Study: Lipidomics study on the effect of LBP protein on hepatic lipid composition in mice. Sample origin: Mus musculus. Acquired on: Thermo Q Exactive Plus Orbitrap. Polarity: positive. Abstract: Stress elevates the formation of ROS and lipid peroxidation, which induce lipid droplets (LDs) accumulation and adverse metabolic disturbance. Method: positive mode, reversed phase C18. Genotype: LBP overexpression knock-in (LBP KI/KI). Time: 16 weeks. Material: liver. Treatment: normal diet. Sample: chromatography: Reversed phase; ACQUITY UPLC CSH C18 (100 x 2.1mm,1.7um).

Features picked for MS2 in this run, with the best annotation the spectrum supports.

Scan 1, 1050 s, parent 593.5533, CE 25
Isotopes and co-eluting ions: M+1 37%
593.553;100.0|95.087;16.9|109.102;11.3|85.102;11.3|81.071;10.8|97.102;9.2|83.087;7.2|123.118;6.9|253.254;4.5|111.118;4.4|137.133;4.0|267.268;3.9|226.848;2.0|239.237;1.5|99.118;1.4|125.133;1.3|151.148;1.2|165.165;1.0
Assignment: Ion formula C38H73O4+; adduct and structure open. Likely class: Glycerolipids. (p = 1.00).
Peaks:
  593.553 C38H73O4+ (precursor)
  165.165 C12H21+
  137.133 C10H17+
  125.133 C9H17+
  123.118 C9H15+
  111.118 C8H15+
  109.102 C8H13+
  99.118 C7H15+
  97.102 C7H13+
  95.087 C7H11+
  85.102 C6H13+
  83.087 C6H11+
  81.071 C6H9+

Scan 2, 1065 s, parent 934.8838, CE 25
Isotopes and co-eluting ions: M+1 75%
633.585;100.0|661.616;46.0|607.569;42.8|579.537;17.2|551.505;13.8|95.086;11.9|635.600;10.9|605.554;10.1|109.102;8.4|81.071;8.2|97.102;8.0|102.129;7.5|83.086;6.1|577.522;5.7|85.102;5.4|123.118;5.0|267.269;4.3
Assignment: triacylglycerol; TG 56:1; C59H112O6; [M+NH4]+.
Peaks:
  661.616 C43H81O4+
  633.585 C41H77O4+
  605.554 C39H73O4+
  577.522 C37H69O4+
  123.118 C9H15+
  109.102 C8H13+
  102.129 C6H16N+
  97.102 C7H13+
  95.086 C7H11+
  85.102 C6H13+
  83.086 C6H11+
  81.071 C6H9+

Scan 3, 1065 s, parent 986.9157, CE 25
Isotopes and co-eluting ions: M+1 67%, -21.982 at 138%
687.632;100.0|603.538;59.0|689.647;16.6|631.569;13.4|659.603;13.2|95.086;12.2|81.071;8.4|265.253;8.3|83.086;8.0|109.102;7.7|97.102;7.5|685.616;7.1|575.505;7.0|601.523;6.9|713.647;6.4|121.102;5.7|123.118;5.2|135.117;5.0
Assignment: Tentative composition C63H120NO6+.
Peaks:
  687.632 C45H83O4+
  685.616 C45H81O4+
  659.603 C43H79O4+
  631.569 C41H75O4+
  603.538 C39H71O4+
  601.523 C39H69O4+
  135.117 C10H15+
  123.118 C9H15+
  121.102 C9H13+
  109.102 C8H13+
  97.102 C7H13+
  95.086 C7H11+
  83.086 C6H11+
  81.071 C6H9+

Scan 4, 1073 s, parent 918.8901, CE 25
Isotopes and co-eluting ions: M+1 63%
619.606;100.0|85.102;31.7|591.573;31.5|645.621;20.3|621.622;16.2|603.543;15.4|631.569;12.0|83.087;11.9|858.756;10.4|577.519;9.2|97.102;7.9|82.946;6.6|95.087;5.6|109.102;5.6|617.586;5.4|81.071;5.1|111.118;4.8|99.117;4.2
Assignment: Tentative composition C59H116NO5+.
Peaks:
  645.621 C43H81O3+
  621.622 C41H81O3+
  619.606 C41H79O3+
  111.118 C8H15+
  109.102 C8H13+
  99.117 C7H15+
  97.102 C7H13+
  95.087 C7H11+
  85.102 C6H13+
  83.087 C6H11+
  81.071 C6H9+

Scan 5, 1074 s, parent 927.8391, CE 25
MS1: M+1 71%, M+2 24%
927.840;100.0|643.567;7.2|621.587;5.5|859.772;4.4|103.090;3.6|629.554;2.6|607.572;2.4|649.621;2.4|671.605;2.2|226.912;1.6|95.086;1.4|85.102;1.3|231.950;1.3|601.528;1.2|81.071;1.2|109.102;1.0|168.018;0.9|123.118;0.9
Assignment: Tentative composition C58H112NaO6+.
Peaks:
  927.840 C58H112NaO6+ (precursor)
  649.621 C42H81O4+
  643.567 C40H76NaO4+
  629.554 C39H74NaO4+
  621.587 C40H77O4+
  607.572 C39H75O4+
  123.118 C9H15+
  109.102 C8H13+
  95.086 C7H11+
  85.102 C6H13+
  81.071 C6H9+

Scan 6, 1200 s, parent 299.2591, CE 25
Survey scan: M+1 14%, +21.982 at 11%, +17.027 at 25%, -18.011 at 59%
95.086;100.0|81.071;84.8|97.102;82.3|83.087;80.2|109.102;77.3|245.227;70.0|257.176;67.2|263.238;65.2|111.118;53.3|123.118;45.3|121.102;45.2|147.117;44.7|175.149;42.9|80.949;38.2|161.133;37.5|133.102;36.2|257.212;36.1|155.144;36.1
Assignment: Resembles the [M+H]+ spectrum of FA 18:2 (m/z 281.2475); the precursor differs by +H2O. (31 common, 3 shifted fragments) Ion formula C18H35O3+. Treat the relationship as a lead only.
Peaks:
  161.133 C12H17+
  155.144 C10H19O+
  147.117 C11H15+
  133.102 C10H13+
  123.118 C9H15+
  121.102 C9H13+
  111.118 C8H15+
  109.102 C8H13+
  97.102 C7H13+
  95.086 C7H11+
  83.087 C6H11+
  81.071 C6H9+

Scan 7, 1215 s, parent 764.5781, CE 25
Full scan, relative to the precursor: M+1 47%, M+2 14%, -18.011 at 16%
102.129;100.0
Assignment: No annotation.

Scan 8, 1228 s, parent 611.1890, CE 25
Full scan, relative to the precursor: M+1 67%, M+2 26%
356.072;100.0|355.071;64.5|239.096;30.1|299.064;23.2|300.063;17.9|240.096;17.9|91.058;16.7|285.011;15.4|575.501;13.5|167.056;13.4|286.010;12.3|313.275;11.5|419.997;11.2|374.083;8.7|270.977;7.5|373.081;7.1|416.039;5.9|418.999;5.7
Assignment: Unknown.

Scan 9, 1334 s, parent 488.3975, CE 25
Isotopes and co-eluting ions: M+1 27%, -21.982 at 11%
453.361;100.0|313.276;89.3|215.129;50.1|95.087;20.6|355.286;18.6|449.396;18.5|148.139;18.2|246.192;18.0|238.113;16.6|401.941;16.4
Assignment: Ion C27H54NO6+, likely [M+NH4]+ of C27H50O6; structure open. (p = 0.94).
Peaks:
  453.361 C27H49O5+
  355.286 C21H39O4+
  313.276 C19H37O3+
  215.129 C11H19O4+
  95.087 C7H11+

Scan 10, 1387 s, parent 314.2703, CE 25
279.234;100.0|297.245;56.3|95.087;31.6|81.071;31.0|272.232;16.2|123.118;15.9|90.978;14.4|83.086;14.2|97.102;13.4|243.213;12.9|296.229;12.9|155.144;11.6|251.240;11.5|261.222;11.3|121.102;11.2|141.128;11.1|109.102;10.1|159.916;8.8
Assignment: Ion formula C18H36NO3+; adduct and structure open. (p = 1.00).
Peaks:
  297.245 C18H33O3+
  279.234 C18H31O2+
  251.240 C17H31O+
  243.213 C18H27+
  155.144 C10H19O+
  141.128 C9H17O+
  123.118 C9H15+
  121.102 C9H13+
  109.102 C8H13+
  97.102 C7H13+
  95.087 C7H11+
  83.086 C6H11+
  81.071 C6H9+

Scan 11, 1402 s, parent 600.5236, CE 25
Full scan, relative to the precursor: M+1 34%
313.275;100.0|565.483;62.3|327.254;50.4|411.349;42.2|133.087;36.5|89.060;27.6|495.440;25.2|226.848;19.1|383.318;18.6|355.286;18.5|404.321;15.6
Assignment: Level 3: TG 32:0 | C35H66O6 | [M+NH4]+.
Peaks:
  411.349 C25H47O4+
  383.318 C23H43O4+
  355.286 C21H39O4+
